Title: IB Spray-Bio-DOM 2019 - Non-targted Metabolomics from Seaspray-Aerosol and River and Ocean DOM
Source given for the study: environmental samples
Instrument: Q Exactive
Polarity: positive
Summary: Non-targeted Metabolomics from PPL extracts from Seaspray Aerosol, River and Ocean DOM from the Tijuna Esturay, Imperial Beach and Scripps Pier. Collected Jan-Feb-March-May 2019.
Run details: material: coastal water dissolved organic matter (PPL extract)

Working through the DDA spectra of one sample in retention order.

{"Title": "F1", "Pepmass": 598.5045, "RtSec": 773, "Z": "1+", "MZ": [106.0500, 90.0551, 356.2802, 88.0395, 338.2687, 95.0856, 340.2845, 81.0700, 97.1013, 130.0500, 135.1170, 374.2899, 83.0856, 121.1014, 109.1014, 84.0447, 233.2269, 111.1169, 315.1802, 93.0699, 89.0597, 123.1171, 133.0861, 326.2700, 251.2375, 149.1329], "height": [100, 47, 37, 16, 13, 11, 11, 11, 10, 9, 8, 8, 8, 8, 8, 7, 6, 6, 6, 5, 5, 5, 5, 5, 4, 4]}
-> The ion is C35H68NO6+. (p = 0.94).
Annotated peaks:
- 81.0700 C6H9+
- 83.0856 C6H11+
- 84.0447 C4H6NO+
- 88.0395 C3H6NO2+
- 90.0551 C3H8NO2+
- 93.0699 C7H9+
- 95.0856 C7H11+
- 97.1013 C7H13+
- 106.0500 C3H8NO3+
- 109.1014 C8H13+
- 111.1169 C8H15+
- 121.1014 C9H13+
- 123.1171 C9H15+
- 130.0500 C5H8NO3+
- 135.1170 C10H15+
- 149.1329 C11H17+
- 233.2269 C17H29+
- 251.2375 C17H31O+
- 315.1802 C16H27O6+
- 326.2700 C19H36NO3+
- 338.2687 C20H36NO3+
- 340.2845 C20H38NO3+
- 356.2802 C20H38NO4+
- 374.2899 C20H40NO5+

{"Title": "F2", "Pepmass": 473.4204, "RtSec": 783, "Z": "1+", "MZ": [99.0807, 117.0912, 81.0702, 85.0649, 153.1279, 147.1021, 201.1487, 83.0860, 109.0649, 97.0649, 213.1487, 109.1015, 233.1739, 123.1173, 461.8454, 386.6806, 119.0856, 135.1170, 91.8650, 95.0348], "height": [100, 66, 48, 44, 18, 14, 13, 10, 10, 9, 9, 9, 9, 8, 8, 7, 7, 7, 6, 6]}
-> Best formula C28H56O5 as [M+H]+; not identified further.
Annotated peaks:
- 81.0702 C6H9+
- 83.0860 C6H11+
- 85.0649 C5H9O+
- 95.0348 C2H7O4+
- 97.0649 C6H9O+
- 99.0807 C6H11O+
- 109.0649 C7H9O+
- 109.1015 C8H13+
- 117.0912 C6H13O2+
- 119.0856 C9H11+
- 123.1173 C9H15+
- 135.1170 C10H15+
- 147.1021 C7H15O3+
- 153.1279 C10H17O+
- 201.1487 C11H21O3+
- 213.1487 C12H21O3+

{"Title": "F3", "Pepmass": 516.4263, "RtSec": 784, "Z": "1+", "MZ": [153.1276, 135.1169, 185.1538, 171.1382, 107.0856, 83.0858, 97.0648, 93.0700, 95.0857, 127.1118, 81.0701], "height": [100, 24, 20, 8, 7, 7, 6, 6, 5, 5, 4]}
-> C29H58NO6+; most likely C29H54O6 as [M+NH4]+. No structure assigned. Class: Fatty Acyls. (p = 0.99).
Annotated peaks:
- 81.0701 C6H9+
- 83.0858 C6H11+
- 93.0700 C7H9+
- 95.0857 C7H11+
- 97.0648 C6H9O+
- 107.0856 C8H11+
- 127.1118 C8H15O+
- 135.1169 C10H15+
- 153.1276 C10H17O+
- 171.1382 C10H19O2+
- 185.1538 C11H21O2+

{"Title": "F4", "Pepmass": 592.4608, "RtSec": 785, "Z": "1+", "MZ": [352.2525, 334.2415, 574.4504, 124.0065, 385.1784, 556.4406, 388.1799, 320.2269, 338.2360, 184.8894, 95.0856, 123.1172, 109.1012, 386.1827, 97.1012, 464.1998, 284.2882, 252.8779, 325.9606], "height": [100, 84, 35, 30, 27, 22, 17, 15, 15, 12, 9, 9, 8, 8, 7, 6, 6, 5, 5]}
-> C32H66NO6S+; most likely C32H65NO6S as [M+H]+. No structure assigned. (p = 0.92).
Possible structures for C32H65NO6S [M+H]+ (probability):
- CC(C)CCCCCCCCCCCC(O)C(CS(=O)(=O)O)NC(=O)C(O)CCCCCCCCCCC(C)C (11%)
- CCCCCCCCCCCCCCC(O)C(CS(=O)(=O)O)NC(=O)C(O)CCCCCCCCCCCCC (3%)
- none of these (86%)
Annotated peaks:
- 95.0856 C7H11+
- 97.1012 C7H13+
- 109.1012 C8H13+
- 123.1172 C9H15+
- 124.0065 C2H6NO3S+
- 334.2415 C17H36NO3S+
- 338.2360 C16H36NO4S+
- 352.2525 C17H38NO4S+
- 556.4406 C32H62NO4S+
- 574.4504 C32H64NO5S+
